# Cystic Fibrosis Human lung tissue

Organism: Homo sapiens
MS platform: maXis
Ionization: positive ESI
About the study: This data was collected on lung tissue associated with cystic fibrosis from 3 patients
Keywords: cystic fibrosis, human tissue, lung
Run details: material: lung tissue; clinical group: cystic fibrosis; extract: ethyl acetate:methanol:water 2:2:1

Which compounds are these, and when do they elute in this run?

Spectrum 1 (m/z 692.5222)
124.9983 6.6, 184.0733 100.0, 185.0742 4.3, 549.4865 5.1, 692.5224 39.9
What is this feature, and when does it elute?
[M+H]+ of PC 29:0, C37H74NO8P. Retention time: 922 s.

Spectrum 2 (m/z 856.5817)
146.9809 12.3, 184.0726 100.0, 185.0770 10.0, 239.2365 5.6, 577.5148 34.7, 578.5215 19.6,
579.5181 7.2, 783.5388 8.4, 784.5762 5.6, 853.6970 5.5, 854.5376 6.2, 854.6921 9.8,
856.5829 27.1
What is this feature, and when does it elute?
Likely formula C50H82NO8P ([M+H]+, ion C50H83NO8P+). Class: Glycerophospholipids. Retention time: 750 s.
Annotated peaks: m/z 239.2365 C16H31O+; m/z 783.5388 C47H76O7P+; m/z 856.5829 C50H83NO8P+ (precursor)

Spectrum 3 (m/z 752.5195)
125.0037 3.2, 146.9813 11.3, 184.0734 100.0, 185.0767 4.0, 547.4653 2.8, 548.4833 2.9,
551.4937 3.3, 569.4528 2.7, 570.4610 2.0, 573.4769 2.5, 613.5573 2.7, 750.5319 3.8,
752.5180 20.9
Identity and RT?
Ion formula C40H76NNaO8P+; adduct and structure open. Class: Glycerophospholipids. This ion alone may not settle the call. Retention time: 803 s.

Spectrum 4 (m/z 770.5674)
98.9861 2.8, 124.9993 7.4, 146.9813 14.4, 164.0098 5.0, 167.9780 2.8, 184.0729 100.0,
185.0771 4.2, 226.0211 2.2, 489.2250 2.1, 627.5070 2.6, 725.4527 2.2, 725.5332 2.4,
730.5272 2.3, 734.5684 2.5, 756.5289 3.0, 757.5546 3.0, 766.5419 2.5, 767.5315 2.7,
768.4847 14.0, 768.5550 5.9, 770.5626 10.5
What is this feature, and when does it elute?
Likely formula C43H80NO8P ([M+H]+, ion C43H81NO8P+). Class: Glycerophospholipids. Retention time: 931 s.
Annotated peaks: m/z 164.0098 C4H7NO4P+

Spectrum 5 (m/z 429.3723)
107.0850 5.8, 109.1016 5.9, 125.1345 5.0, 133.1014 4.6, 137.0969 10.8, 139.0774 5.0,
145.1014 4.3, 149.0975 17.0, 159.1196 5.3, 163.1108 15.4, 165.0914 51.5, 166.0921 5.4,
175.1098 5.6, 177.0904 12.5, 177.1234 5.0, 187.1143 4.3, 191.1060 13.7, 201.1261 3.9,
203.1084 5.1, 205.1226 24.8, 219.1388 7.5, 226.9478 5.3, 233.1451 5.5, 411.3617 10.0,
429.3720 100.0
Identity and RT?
Ion formula C29H49O2+; adduct and structure open. Class: Prenol lipids. Retention time: 763 s.
Annotated peaks: m/z 107.0850 C8H11+; m/z 109.1016 C8H13+; m/z 125.1345 C9H17+; m/z 133.1014 C10H13+; m/z 137.0969 C9H13O+; m/z 139.0774 C8H11O2+; m/z 145.1014 C11H13+; m/z 149.0975 C10H13O+; m/z 163.1108 C11H15O+; m/z 165.0914 C10H13O2+; m/z 177.0904 C11H13O2+; m/z 187.1143 C13H15O+; m/z 191.1060 C12H15O2+; m/z 201.1261 C14H17O+; m/z 203.1084 C13H15O2+; m/z 205.1226 C13H17O2+; m/z 219.1388 C14H19O2+; m/z 411.3617 C29H47O+; m/z 429.3720 C29H49O2+ (precursor)
Candidates for C29H48O2 [M+H]+, with the chance of each: Cc1c(C)c2c(c(C)c1O)CCC(C)(C=CCC(C)CCCC(C)CCCC(C)C)O2 0.26; none of these 0.74

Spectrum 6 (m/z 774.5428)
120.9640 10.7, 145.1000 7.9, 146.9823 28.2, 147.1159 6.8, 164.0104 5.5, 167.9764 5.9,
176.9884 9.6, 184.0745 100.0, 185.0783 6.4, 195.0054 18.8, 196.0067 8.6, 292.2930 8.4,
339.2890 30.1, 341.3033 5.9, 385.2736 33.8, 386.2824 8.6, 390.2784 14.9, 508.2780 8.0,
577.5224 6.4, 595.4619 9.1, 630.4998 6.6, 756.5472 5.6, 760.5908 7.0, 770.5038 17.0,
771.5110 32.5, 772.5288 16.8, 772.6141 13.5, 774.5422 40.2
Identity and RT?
Ion formula C45H77NO7P+; adduct and structure open. Class: Glycerophospholipids. Retention time: 818 s.
Annotated peaks: m/z 145.1000 C11H13+; m/z 147.1159 C11H15+; m/z 164.0104 C4H7NO4P+; m/z 195.0054 C5H8O6P+; m/z 339.2890 C21H39O3+; m/z 341.3033 C21H41O3+; m/z 577.5224 C37H69O4+; m/z 630.4998 C39H69NO3P+; m/z 774.5422 C45H77NO7P+ (precursor)

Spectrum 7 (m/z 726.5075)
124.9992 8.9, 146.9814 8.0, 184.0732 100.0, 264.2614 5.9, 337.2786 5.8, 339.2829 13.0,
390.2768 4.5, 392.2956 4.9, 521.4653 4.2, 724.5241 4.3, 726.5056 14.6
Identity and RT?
Ion formula C38H74NNaO8P+; adduct and structure open. Class: Glycerophospholipids. This ion alone may not settle the call. Retention time: 815 s.

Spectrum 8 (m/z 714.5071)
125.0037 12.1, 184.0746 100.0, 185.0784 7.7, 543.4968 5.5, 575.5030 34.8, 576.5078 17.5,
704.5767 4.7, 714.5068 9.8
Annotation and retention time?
Best ion formula, uncertain: C39H73NO8P+. This ion alone may not settle the call. Retention time: 929 s.

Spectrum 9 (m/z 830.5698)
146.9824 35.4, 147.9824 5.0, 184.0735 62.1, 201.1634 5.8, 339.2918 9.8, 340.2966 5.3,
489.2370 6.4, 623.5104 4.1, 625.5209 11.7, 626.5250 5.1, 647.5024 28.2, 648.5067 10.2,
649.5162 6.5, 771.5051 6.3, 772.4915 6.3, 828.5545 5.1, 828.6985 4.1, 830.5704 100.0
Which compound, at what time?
Ion formula C46H82NNaO8P+; adduct and structure open. Class: Glycerophospholipids. Retention time: 955 s.
Annotated peaks: m/z 340.2966 C22H39NNa+; m/z 489.2370 C25H39NaO6P+; m/z 771.5051 C43H73NaO8P+; m/z 772.4915 C42H72NNaO8P+; m/z 830.5704 C46H82NNaO8P+ (precursor)

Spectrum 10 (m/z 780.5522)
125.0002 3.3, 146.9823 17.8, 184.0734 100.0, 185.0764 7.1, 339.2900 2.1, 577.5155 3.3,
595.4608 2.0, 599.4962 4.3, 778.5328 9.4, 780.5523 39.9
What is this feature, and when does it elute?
Likely formula C44H78NO8P ([M+H]+, ion C44H79NO8P+). Class: Glycerophospholipids. Retention time: 812 s.

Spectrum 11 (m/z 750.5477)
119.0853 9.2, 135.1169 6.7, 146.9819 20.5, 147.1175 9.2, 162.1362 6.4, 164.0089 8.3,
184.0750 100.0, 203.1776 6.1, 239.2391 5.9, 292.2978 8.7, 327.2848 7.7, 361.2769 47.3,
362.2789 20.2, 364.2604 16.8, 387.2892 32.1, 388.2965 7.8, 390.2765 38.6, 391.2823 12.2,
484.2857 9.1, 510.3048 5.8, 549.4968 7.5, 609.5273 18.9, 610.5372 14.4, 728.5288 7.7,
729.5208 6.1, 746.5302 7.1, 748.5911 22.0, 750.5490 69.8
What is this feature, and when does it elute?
Ion formula C43H77NO7P+; adduct and structure open. Class: Glycerophospholipids. Retention time: 961 s.
Annotated peaks: m/z 119.0853 C9H11+; m/z 135.1169 C10H15+; m/z 147.1175 C11H15+; m/z 239.2391 C16H31O+; m/z 292.2978 C20H38N+; m/z 361.2769 C23H37O3+; m/z 364.2604 C18H39NO4P+; m/z 387.2892 C25H39O3+; m/z 388.2965 C21H43NO3P+; m/z 484.2857 C25H43NO6P+; m/z 510.3048 C27H45NO6P+; m/z 549.4968 C32H70O4P+; m/z 609.5273 C41H69O3+; m/z 750.5490 C43H77NO7P+ (precursor)

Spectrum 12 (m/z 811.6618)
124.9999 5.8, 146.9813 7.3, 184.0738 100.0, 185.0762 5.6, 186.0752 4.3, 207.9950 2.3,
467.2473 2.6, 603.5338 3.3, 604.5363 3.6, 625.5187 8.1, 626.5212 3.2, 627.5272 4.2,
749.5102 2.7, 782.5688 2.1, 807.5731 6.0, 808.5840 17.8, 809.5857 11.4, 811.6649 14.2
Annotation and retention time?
Likely formula C47H91N2O6P ([M+H]+, ion C47H92N2O6P+). Class: Sphingolipids. Retention time: 767 s.

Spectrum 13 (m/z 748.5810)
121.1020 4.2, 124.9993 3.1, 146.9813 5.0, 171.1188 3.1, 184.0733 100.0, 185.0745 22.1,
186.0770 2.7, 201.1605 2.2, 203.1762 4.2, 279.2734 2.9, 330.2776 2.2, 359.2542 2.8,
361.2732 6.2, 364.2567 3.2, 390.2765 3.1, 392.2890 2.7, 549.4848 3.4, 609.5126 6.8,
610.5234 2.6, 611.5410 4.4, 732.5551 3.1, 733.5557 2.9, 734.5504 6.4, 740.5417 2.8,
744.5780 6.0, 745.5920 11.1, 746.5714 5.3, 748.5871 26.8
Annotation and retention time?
Likely formula C41H82NO8P ([M+H]+, ion C41H83NO8P+). Class: Glycerophospholipids. Retention time: 982 s.
Annotated peaks: m/z 121.1020 C9H13+; m/z 361.2732 C23H37O3+; m/z 748.5871 C41H83NO8P+ (precursor)

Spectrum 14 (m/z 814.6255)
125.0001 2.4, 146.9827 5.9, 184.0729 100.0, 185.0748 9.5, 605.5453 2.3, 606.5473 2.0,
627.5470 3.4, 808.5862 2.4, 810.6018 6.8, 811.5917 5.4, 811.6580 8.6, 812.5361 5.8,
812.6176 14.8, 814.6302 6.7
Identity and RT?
Likely formula C46H88NO8P ([M+H]+, ion C46H89NO8P+). Class: Glycerophospholipids. Retention time: 933 s.

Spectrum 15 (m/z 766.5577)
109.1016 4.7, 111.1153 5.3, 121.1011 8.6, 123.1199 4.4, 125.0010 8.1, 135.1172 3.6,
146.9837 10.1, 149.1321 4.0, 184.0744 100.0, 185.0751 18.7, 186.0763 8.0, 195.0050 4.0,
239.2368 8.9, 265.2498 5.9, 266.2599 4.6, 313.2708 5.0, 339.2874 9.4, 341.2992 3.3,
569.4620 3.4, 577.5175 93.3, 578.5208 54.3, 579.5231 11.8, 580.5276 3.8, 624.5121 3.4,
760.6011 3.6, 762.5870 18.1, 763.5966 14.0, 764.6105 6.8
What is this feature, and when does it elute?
Ion formula C40H81NO10P+; adduct and structure open. Class: Glycerophospholipids. Retention time: 803 s.
Annotated peaks: m/z 109.1016 C8H13+; m/z 121.1011 C9H13+; m/z 239.2368 C16H31O+; m/z 339.2874 C21H39O3+

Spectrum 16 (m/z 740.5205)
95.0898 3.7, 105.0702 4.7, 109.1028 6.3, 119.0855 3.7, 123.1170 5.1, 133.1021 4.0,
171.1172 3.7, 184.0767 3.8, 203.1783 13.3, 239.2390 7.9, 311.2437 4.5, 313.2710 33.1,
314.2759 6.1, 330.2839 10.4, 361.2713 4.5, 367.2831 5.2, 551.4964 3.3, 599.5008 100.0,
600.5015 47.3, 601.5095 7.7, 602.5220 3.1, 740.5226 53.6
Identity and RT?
Lipid: PE 36:4 (C41H74NO8P, [M+H]+). Retention time: 808 s.
Annotated peaks: m/z 105.0702 C8H9+; m/z 109.1028 C8H13+; m/z 123.1170 C9H15+; m/z 133.1021 C10H13+; m/z 203.1783 C15H23+; m/z 239.2390 C16H31O+; m/z 330.2839 C22H36NO+; m/z 361.2713 C23H37O3+; m/z 367.2831 C22H39O4+; m/z 740.5226 C41H75NO8P+ (precursor)

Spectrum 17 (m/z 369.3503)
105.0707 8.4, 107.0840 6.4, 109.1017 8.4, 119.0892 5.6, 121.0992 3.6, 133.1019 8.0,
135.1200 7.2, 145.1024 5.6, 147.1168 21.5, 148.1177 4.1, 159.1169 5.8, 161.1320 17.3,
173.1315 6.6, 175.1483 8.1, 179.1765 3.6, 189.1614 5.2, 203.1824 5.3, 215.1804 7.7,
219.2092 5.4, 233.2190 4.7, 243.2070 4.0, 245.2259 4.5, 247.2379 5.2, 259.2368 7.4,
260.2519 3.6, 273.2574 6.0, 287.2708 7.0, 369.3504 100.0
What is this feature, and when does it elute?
Ion formula C27H45+; adduct and structure open. Class: Steroids and steroid derivatives. Retention time: 806 s.
Annotated peaks: m/z 105.0707 C8H9+; m/z 109.1017 C8H13+; m/z 133.1019 C10H13+; m/z 145.1024 C11H13+; m/z 147.1168 C11H15+; m/z 159.1169 C12H15+; m/z 161.1320 C12H17+; m/z 173.1315 C13H17+; m/z 175.1483 C13H19+; m/z 203.1824 C15H23+; m/z 215.1804 C16H23+; m/z 219.2092 C16H27+; m/z 245.2259 C18H29+; m/z 273.2574 C20H33+; m/z 369.3504 C27H45+ (precursor)

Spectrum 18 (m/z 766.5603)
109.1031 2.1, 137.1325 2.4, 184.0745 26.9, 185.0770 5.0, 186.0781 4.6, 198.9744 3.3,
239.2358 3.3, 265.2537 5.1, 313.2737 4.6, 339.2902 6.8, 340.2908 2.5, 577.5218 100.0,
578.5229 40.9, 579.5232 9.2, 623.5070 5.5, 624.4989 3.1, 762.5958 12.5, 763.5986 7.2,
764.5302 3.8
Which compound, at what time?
[M+NH4]+ of PG 34:1, C40H77O10P (rule-based lipid annotation). Sum composition; the individual chains are not resolved. Retention time: 770 s.
Annotated peaks: m/z 265.2537 C18H33O+; m/z 313.2737 C19H37O3+; m/z 339.2902 C21H39O3+; m/z 577.5218 C37H69O4+

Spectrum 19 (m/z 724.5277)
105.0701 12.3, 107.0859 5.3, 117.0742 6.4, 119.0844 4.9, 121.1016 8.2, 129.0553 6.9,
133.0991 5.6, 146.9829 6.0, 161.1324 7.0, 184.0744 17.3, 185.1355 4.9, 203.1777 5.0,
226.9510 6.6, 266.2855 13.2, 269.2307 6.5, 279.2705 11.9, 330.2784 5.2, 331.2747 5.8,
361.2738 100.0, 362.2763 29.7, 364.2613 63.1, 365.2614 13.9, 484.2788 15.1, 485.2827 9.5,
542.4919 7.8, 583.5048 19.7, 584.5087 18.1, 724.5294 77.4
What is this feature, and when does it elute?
Ion formula C41H75NO7P+; adduct and structure open. Class: Glycerophospholipids. Retention time: 853 s.
Annotated peaks: m/z 105.0701 C8H9+; m/z 107.0859 C8H11+; m/z 119.0844 C9H11+; m/z 121.1016 C9H13+; m/z 129.0553 C6H9O3+; m/z 161.1324 C12H17+; m/z 266.2855 C18H36N+; m/z 279.2705 C19H35O+; m/z 330.2784 C22H36NO+; m/z 361.2738 C23H37O3+; m/z 484.2788 C25H43NO6P+; m/z 584.5087 C38H66NO3+; m/z 724.5294 C41H75NO7P+ (precursor)
